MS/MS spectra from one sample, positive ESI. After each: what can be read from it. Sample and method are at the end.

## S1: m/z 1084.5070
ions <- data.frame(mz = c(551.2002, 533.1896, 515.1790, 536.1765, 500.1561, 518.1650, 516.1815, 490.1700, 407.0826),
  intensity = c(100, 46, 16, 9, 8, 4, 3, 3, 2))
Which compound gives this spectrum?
No confident match or formula. Retention 355 s.

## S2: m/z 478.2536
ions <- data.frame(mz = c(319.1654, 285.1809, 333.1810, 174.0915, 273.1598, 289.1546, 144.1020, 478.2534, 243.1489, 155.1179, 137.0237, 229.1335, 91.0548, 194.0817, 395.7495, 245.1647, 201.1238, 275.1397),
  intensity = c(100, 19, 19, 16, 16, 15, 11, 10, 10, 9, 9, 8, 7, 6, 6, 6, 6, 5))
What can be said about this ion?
Likely formula C24H35N3O7 ([M+H]+, ion C24H36N3O7+). Class: Carboxylic acids and derivatives. Estimated probability 0.92. Retention 341 s.
Assigned peaks: m/z 91.0548 C7H7+ | m/z 137.0237 C7H5O3+ | m/z 144.1020 C7H14NO2+ | m/z 155.1179 C8H15N2O+ | m/z 174.0915 C11H12NO+ | m/z 194.0817 C10H12NO3+ | m/z 201.1238 C9H17N2O3+ | m/z 229.1335 C14H17N2O+ | m/z 243.1489 C15H19N2O+ | m/z 245.1647 C15H21N2O+ | m/z 273.1598 C16H21N2O2+ | m/z 275.1397 C15H19N2O3+ | m/z 285.1809 C14H25N2O4+ | m/z 289.1546 C16H21N2O3+ | m/z 319.1654 C17H23N2O4+ | m/z 333.1810 C18H25N2O4+ | m/z 478.2534 C24H36N3O7+ precursor

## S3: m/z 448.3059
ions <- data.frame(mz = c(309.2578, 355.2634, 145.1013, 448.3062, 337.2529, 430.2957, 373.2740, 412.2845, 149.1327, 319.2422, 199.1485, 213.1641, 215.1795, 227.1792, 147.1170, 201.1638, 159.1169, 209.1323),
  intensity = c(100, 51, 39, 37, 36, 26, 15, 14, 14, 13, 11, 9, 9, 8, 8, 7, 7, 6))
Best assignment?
Composition C26H42NO5+; not identified further. Class: Steroids and steroid derivatives. Estimated probability 1.00. Retention 345 s.
Assigned peaks: m/z 145.1013 C11H13+ | m/z 147.1170 C11H15+ | m/z 149.1327 C11H17+ | m/z 159.1169 C12H15+ | m/z 199.1485 C15H19+ | m/z 201.1638 C15H21+ | m/z 209.1323 C16H17+ | m/z 213.1641 C16H21+ | m/z 215.1795 C16H23+ | m/z 227.1792 C17H23+ | m/z 309.2578 C23H33+ | m/z 319.2422 C24H31+ | m/z 337.2529 C24H33O+ | m/z 355.2634 C24H35O2+ (loss of C2H7NO3) | m/z 373.2740 C24H37O3+ (loss of C2H5NO2) | m/z 412.2845 C26H38NO3+ (loss of 2 H2O) | m/z 430.2957 C26H40NO4+ (loss of H2O) | m/z 448.3062 C26H42NO5+ precursor

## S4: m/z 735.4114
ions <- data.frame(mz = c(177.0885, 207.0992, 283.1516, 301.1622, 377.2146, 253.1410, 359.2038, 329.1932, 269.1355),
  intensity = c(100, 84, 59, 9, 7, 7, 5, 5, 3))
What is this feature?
Not annotated. Retention 379 s.

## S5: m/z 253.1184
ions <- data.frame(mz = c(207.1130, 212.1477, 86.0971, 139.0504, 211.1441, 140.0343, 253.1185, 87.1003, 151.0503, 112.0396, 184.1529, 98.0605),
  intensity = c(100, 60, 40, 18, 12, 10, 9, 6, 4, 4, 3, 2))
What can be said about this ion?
Likely formula C12H16N2O4 ([M+H]+, ion C12H17N2O4+). Class: Carboxylic acids and derivatives. Estimated probability 0.99. Retention 339 s.
Candidates for C12H16N2O4 [M+H]+, with the chance of each: 0.18 CCC(C)C(NC(=O)c1ncccc1O)C(=O)O | 0.82 something else
Assigned peaks: m/z 86.0971 C5H12N+ | m/z 112.0396 C5H6NO2+ | m/z 139.0504 C6H7N2O2+ | m/z 140.0343 C6H6NO3+ | m/z 151.0503 C7H7N2O2+ | m/z 207.1130 C11H15N2O2+ (loss of CH2O2) | m/z 253.1185 C12H17N2O4+ precursor

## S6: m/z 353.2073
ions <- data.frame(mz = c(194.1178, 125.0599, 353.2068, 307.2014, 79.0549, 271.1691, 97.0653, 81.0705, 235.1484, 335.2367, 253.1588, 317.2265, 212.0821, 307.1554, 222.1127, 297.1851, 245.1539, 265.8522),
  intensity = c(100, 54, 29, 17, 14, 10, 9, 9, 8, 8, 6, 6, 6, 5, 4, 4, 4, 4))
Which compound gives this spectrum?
Likely formula C18H28N2O5 ([M+H]+, ion C18H29N2O5+). Class: Carboxylic acids and derivatives. Estimated probability 0.93. Retention 334 s.
Assigned peaks: m/z 79.0549 C6H7+ | m/z 81.0705 C6H9+ | m/z 97.0653 C6H9O+ | m/z 125.0599 C7H9O2+ | m/z 194.1178 C11H16NO2+ | m/z 222.1127 C12H16NO3+ | m/z 307.1554 C17H23O5+ (loss of CH6N2) | m/z 307.2014 C17H27N2O3+ (loss of CH2O2) | m/z 353.2068 C18H29N2O5+ precursor

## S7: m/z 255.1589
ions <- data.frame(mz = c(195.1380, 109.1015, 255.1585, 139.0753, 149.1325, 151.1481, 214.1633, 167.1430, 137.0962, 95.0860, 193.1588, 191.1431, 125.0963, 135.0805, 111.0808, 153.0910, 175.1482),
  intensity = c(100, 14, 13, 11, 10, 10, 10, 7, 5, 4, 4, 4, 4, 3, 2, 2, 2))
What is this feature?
Composition C14H23O4+; not identified further. Estimated probability 0.99. Retention 348 s.
Assigned peaks: m/z 95.0860 C7H11+ | m/z 109.1015 C8H13+ | m/z 137.0962 C9H13O+ | m/z 139.0753 C8H11O2+ | m/z 149.1325 C11H17+ | m/z 151.1481 C11H19+ | m/z 167.1430 C11H19O+ (loss of C3H4O3) | m/z 195.1380 C12H19O2+ (loss of C2H4O2) | m/z 255.1585 C14H23O4+ precursor

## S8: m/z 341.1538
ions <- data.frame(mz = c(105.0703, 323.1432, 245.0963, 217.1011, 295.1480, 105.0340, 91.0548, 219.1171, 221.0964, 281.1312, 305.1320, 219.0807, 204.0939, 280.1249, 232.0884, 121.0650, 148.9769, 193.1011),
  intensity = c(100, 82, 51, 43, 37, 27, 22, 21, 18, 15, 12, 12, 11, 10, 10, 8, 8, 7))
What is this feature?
Composition C24H21O2+; not identified further. Estimated probability 0.99. Retention 387 s.
Assigned peaks: m/z 91.0548 C7H7+ | m/z 105.0340 C7H5O+ | m/z 105.0703 C8H9+ | m/z 121.0650 C8H9O+ | m/z 193.1011 C15H13+ | m/z 204.0939 C16H12+• | m/z 217.1011 C17H13+ | m/z 219.0807 C16H11O+ | m/z 219.1171 C17H15+ | m/z 221.0964 C16H13O+ | m/z 245.0963 C18H13O+ (loss of C6H8O) | m/z 280.1249 C22H16+• | m/z 295.1480 C23H19+ (loss of CH2O2) | m/z 305.1320 C24H17+ (loss of 2 H2O) | m/z 323.1432 C24H19O+ (loss of H2O)

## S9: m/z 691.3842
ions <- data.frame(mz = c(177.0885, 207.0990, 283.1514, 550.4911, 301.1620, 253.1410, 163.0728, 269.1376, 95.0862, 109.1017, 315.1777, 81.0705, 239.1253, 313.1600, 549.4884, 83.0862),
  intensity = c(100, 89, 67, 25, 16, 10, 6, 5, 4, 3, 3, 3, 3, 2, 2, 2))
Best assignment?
No confident match or formula. Retention 371 s.

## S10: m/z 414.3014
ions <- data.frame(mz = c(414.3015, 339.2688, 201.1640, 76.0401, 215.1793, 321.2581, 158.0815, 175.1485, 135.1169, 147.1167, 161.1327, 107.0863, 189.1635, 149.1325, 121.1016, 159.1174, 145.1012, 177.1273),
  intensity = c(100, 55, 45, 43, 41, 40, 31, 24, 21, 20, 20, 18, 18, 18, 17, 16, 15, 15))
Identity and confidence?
Composition C26H40NO3+; not identified further. Class: Steroids and steroid derivatives. Estimated probability 1.00. Retention 359 s.
Assigned peaks: m/z 76.0401 C2H6NO2+ | m/z 107.0863 C8H11+ | m/z 121.1016 C9H13+ | m/z 135.1169 C10H15+ | m/z 145.1012 C11H13+ | m/z 147.1167 C11H15+ | m/z 149.1325 C11H17+ | m/z 158.0815 C7H12NO3+ | m/z 159.1174 C12H15+ | m/z 161.1327 C12H17+ | m/z 175.1485 C13H19+ | m/z 177.1273 C12H17O+ | m/z 189.1635 C14H21+ | m/z 201.1640 C15H21+ | m/z 215.1793 C16H23+ | m/z 321.2581 C24H33+ (loss of C2H7NO3) | m/z 339.2688 C24H35O+ (loss of C2H5NO2) | m/z 414.3015 C26H40NO3+ precursor

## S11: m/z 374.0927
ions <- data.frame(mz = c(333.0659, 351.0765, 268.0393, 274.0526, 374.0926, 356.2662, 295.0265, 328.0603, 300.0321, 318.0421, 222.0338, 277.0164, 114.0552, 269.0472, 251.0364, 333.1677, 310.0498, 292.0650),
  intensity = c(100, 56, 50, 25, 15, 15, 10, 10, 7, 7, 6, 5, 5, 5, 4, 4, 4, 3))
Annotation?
No annotation. Retention 363 s.

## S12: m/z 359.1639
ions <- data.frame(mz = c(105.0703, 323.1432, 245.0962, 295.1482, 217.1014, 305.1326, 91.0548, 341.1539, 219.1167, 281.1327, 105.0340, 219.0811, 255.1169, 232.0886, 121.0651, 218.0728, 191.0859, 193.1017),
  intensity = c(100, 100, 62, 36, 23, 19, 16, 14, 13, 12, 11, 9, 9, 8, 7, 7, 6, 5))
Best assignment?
Likely formula C24H22O3 ([M+H]+, ion C24H23O3+). Estimated probability 0.96. Retention 392 s.
Assigned peaks: m/z 91.0548 C7H7+ | m/z 105.0340 C7H5O+ | m/z 105.0703 C8H9+ | m/z 121.0651 C8H9O+ | m/z 191.0859 C15H11+ | m/z 193.1017 C15H13+ | m/z 217.1014 C17H13+ | m/z 219.0811 C16H11O+ | m/z 219.1167 C17H15+ | m/z 245.0962 C18H13O+ | m/z 255.1169 C20H15+ | m/z 281.1327 C22H17+ (loss of C2H6O3) | m/z 295.1482 C23H19+ (loss of CH2O2 + H2O) | m/z 305.1326 C24H17+ (loss of 3 H2O) | m/z 323.1432 C24H19O+ (loss of 2 H2O) | m/z 341.1539 C24H21O2+ (loss of H2O)

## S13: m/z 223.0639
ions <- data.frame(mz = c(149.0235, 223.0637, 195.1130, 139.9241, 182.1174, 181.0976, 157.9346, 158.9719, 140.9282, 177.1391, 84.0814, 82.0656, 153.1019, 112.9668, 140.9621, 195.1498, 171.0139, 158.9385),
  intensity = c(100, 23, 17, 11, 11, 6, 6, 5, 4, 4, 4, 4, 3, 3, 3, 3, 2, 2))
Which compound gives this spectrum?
Unknown. Retention 337 s.

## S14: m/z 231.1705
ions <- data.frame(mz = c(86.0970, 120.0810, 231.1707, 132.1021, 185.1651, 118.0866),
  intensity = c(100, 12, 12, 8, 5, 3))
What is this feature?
Composition C11H23N2O3+; not identified further. Class: Carboxylic acids and derivatives. Estimated probability 1.00. Retention 343 s.
Assigned peaks: m/z 86.0970 C5H12N+ | m/z 120.0810 C8H10N+ | m/z 132.1021 C6H14NO2+ (loss of C5H9NO) | m/z 185.1651 C10H21N2O+ (loss of CH2O2) | m/z 231.1707 C11H23N2O3+ precursor

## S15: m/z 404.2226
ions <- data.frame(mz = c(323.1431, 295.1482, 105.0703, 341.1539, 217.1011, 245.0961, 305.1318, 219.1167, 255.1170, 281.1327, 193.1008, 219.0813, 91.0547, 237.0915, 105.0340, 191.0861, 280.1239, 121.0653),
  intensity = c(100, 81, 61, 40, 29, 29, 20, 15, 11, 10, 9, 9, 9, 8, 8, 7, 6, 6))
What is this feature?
Likely formula C26H26O3 ([M+NH4]+, ion C26H30NO3+). Estimated probability 0.93. Retention 387 s.
Assigned peaks: m/z 91.0547 C7H7+ | m/z 105.0340 C7H5O+ | m/z 105.0703 C8H9+ | m/z 121.0653 C8H9O+ | m/z 191.0861 C15H11+ | m/z 193.1008 C15H13+ | m/z 217.1011 C17H13+ | m/z 219.0813 C16H11O+ | m/z 219.1167 C17H15+ | m/z 237.0915 C16H13O2+ | m/z 245.0961 C18H13O+ | m/z 255.1170 C20H15+ | m/z 295.1482 C23H19+ | m/z 305.1318 C24H17+ (loss of C2H13NO3) | m/z 323.1431 C24H19O+ (loss of C2H11NO2) | m/z 341.1539 C24H21O2+ (loss of C2H9NO)

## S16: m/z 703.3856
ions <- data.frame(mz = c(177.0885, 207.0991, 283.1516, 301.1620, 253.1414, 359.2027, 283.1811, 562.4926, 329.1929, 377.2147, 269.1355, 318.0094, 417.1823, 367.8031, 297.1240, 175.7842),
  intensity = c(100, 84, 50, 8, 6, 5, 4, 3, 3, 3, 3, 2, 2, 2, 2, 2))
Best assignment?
No annotation. Retention 379 s.

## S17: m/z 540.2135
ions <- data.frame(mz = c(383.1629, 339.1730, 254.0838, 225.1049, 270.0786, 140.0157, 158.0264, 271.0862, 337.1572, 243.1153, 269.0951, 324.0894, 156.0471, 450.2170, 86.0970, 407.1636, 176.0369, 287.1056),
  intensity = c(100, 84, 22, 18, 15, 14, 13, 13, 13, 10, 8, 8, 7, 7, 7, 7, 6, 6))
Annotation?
Not annotated. Retention 347 s.

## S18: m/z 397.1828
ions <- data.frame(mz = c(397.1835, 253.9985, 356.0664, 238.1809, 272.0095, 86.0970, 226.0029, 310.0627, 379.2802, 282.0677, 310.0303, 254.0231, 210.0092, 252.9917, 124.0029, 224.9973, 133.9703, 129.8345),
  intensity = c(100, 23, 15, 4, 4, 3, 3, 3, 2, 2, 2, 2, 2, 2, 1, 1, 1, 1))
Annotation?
No confident match or formula. Retention 372 s.

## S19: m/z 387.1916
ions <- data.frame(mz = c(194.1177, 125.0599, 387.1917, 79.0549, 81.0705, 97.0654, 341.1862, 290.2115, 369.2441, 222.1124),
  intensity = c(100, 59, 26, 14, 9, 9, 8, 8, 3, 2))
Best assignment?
Likely formula C21H26N2O5 ([M+H]+, ion C21H27N2O5+). Class: Carboxylic acids and derivatives. Estimated probability 0.92. Retention 338 s.
Assigned peaks: m/z 79.0549 C6H7+ | m/z 81.0705 C6H9+ | m/z 97.0654 C6H9O+ | m/z 125.0599 C7H9O2+ | m/z 194.1177 C11H16NO2+ | m/z 341.1862 C20H25N2O3+ (loss of CH2O2) | m/z 387.1917 C21H27N2O5+ precursor

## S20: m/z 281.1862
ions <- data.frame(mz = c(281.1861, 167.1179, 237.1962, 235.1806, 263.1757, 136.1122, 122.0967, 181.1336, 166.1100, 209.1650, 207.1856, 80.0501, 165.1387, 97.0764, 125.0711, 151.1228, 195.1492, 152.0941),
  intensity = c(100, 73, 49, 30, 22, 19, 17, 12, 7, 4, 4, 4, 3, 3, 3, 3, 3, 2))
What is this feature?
Composition C15H25N2O3+; not identified further. Estimated probability 0.99. Retention 350 s.
Assigned peaks: m/z 80.0501 C5H6N+ | m/z 97.0764 C5H9N2+ | m/z 122.0967 C8H12N+ | m/z 125.0711 C6H9N2O+ | m/z 136.1122 C9H14N+ | m/z 151.1228 C9H15N2+ | m/z 165.1387 C10H17N2+ | m/z 167.1179 C9H15N2O+ | m/z 181.1336 C10H17N2O+ | m/z 207.1856 C13H23N2+ (loss of C2H2O3) | m/z 209.1650 C12H21N2O+ (loss of C3H4O2) | m/z 235.1806 C14H23N2O+ (loss of CH2O2) | m/z 237.1962 C14H25N2O+ (loss of CO2) | m/z 263.1757 C15H23N2O2+ (loss of H2O) | m/z 281.1861 C15H25N2O3+ precursor

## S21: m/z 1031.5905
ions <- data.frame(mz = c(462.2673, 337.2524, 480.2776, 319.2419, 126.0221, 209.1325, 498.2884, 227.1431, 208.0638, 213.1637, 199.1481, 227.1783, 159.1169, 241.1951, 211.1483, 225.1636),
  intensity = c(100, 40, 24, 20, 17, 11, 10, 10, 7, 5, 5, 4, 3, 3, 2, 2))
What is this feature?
Composition C52H91N2O14S2+; not identified further. Class: Steroids and steroid derivatives. Estimated probability 1.00. Retention 352 s.
Candidates for C26H45NO7S [2M+H]+, with the chance of each: 0.30 Taurocholic acid, CC(CCC(=O)NCCS(=O)(=O)O)C1CCC2C3C(O)CC4CC(O)CCC4(C)C3CC(O)C12C | 0.70 something else
Assigned peaks: m/z 126.0221 C2H8NO3S+ | m/z 199.1481 C15H19+ | m/z 208.0638 C7H14NO4S+ | m/z 213.1637 C16H21+ | m/z 227.1431 C16H19O+ | m/z 462.2673 C26H40NO4S+

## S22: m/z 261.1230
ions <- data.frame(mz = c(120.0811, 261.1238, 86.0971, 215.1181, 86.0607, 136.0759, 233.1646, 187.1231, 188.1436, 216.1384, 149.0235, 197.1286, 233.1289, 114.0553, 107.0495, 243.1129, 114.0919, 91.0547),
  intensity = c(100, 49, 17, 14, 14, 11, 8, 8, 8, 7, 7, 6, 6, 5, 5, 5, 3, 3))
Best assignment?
Composition C14H17N2O3+; not identified further. Class: Carboxylic acids and derivatives. Estimated probability 1.00. Retention 360 s.
Assigned peaks: m/z 86.0607 C4H8NO+ | m/z 86.0971 C5H12N+ | m/z 107.0495 C7H7O+ | m/z 114.0553 C5H8NO2+ | m/z 120.0811 C8H10N+ | m/z 136.0759 C8H10NO+ | m/z 149.0235 C8H5O3+ | m/z 187.1231 C12H15N2+ (loss of C2H2O3) | m/z 215.1181 C13H15N2O+ (loss of CH2O2) | m/z 233.1289 C13H17N2O2+ (loss of CO) | m/z 243.1129 C14H15N2O2+ (loss of H2O) | m/z 261.1238 C14H17N2O3+ precursor

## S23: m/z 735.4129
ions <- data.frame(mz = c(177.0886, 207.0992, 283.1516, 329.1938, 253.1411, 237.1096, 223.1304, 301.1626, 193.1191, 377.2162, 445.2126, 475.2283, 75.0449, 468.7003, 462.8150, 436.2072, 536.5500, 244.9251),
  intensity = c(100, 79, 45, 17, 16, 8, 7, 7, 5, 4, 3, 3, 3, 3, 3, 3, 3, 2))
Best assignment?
Unknown. Retention 367 s.

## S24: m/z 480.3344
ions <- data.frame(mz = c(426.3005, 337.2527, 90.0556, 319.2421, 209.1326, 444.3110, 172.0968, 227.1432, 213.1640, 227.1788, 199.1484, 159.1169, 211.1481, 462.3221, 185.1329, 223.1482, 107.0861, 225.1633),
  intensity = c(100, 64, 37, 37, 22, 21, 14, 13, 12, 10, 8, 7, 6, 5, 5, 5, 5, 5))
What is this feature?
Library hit: Ala-CA; C27H45NO6; [M+H]+; CC(NC(=O)CCC(C)C1CCC2C3C(O)CC4CC(O)CCC4(C)C3CC(O)C12C)C(=O)O. Retention 333 s.
Assigned peaks: m/z 90.0556 C3H8NO2+ | m/z 107.0861 C8H11+ | m/z 159.1169 C12H15+ | m/z 172.0968 C8H14NO3+ | m/z 185.1329 C14H17+ | m/z 199.1484 C15H19+ | m/z 209.1326 C16H17+ | m/z 211.1481 C16H19+ | m/z 213.1640 C16H21+ | m/z 223.1482 C17H19+ | m/z 225.1633 C17H21+ | m/z 227.1432 C16H19O+ | m/z 227.1788 C17H23+ | m/z 319.2421 C24H31+ | m/z 337.2527 C24H33O+ | m/z 426.3005 C27H40NO3+ (loss of 3 H2O) | m/z 444.3110 C27H42NO4+ (loss of 2 H2O) | m/z 462.3221 C27H44NO5+ (loss of H2O)

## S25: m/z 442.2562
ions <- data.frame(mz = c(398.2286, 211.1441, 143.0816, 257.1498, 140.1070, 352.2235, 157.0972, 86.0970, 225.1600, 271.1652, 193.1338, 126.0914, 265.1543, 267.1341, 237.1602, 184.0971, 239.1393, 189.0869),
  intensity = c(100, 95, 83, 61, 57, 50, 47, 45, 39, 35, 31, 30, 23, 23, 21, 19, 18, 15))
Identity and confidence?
Composition C21H36N3O7+; not identified further. Estimated probability 0.93. Retention 369 s.
Assigned peaks: m/z 86.0970 C5H12N+ | m/z 126.0914 C7H12NO+ | m/z 140.1070 C8H14NO+ | m/z 143.0816 C6H11N2O2+ | m/z 157.0972 C7H13N2O2+ | m/z 184.0971 C9H14NO3+ | m/z 189.0869 C7H13N2O4+ | m/z 193.1338 C11H17N2O+ | m/z 211.1441 C11H19N2O2+ | m/z 225.1600 C12H21N2O2+ | m/z 237.1602 C13H21N2O2+ | m/z 239.1393 C12H19N2O3+ | m/z 257.1498 C12H21N2O4+ | m/z 265.1543 C14H21N2O3+ | m/z 267.1341 C13H19N2O4+ | m/z 271.1652 C13H23N2O4+ | m/z 352.2235 C18H30N3O4+ (loss of C3H6O3) | m/z 398.2286 C19H32N3O6+ (loss of C2H4O)

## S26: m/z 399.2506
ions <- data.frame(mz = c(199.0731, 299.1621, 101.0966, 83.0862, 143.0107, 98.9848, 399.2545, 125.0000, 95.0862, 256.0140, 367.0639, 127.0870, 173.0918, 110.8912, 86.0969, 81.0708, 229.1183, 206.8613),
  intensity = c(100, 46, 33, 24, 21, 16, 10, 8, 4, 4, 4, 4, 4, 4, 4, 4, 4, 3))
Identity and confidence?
C18H39O7P, [M+H]+: Tri(butoxyethyl)phosphate or an isomer (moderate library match). CCCCOCCOP(=O)(OCCOCCCC)OCCOCCCC. Retention 398 s.
Assigned peaks: m/z 83.0862 C6H11+ | m/z 98.9848 H4O4P+ | m/z 101.0966 C6H13O+ | m/z 125.0000 C2H6O4P+ | m/z 143.0107 C2H8O5P+ | m/z 199.0731 C6H16O5P+ | m/z 299.1621 C12H28O6P+ | m/z 399.2545 C18H40O7P+ precursor

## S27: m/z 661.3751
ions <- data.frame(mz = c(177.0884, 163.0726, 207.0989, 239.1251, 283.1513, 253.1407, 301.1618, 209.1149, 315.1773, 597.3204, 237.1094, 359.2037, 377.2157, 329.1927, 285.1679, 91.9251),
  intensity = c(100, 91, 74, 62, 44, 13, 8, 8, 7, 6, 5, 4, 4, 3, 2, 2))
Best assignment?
Unknown. Retention 357 s.

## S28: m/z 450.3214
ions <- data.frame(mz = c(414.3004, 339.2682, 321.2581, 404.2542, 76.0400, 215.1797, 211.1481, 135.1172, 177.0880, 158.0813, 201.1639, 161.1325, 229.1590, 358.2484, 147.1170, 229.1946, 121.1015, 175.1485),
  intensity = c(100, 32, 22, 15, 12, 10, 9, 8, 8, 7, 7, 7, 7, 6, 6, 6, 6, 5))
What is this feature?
Glycoursodeoxycholic acid, CC(CCC(=O)NCC(=O)O)C1CCC2C3C(O)CC4CC(O)CCC4(C)C3CCC12C or a close isomer (C26H43NO5, [M+H]+). Class: Steroids and steroid derivatives. Estimated probability 0.97. Retention 370 s.
Candidates for C26H43NO5 [M+H]+, with the chance of each: 0.30 glycodeoxycholic acid, CC(CCC(=O)NCC(=O)O)C1CCC2C3CCC4CC(O)CCC4(C)C3CC(O)C12C | 0.11 Glycoursodeoxycholic acid, CC(CCC(=O)NCC(=O)O)C1CCC2C3C(O)CC4CC(O)CCC4(C)C3CCC12C | 0.59 something else
Assigned peaks: m/z 76.0400 C2H6NO2+ | m/z 121.1015 C9H13+ | m/z 135.1172 C10H15+ | m/z 147.1170 C11H15+ | m/z 158.0813 C7H12NO3+ | m/z 161.1325 C12H17+ | m/z 175.1485 C13H19+ | m/z 201.1639 C15H21+ | m/z 211.1481 C16H19+ | m/z 215.1797 C16H23+ | m/z 229.1590 C16H21O+ | m/z 229.1946 C17H25+ | m/z 321.2581 C24H33+ | m/z 339.2682 C24H35O+ | m/z 414.3004 C26H40NO3+ (loss of 2 H2O)

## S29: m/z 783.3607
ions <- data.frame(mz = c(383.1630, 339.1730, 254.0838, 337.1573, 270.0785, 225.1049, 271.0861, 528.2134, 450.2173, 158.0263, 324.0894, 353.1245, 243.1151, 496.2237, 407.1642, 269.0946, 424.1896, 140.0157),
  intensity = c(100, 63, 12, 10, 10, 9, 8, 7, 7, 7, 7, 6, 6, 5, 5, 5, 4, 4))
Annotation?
Unassigned. Retention 348 s.

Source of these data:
Sample origin: Alteromonas
Mass spectrometer: Q Exactive
Extract: PPL SPE, not acidified
Genotype: wild type
Medium: iron-free medium
Method: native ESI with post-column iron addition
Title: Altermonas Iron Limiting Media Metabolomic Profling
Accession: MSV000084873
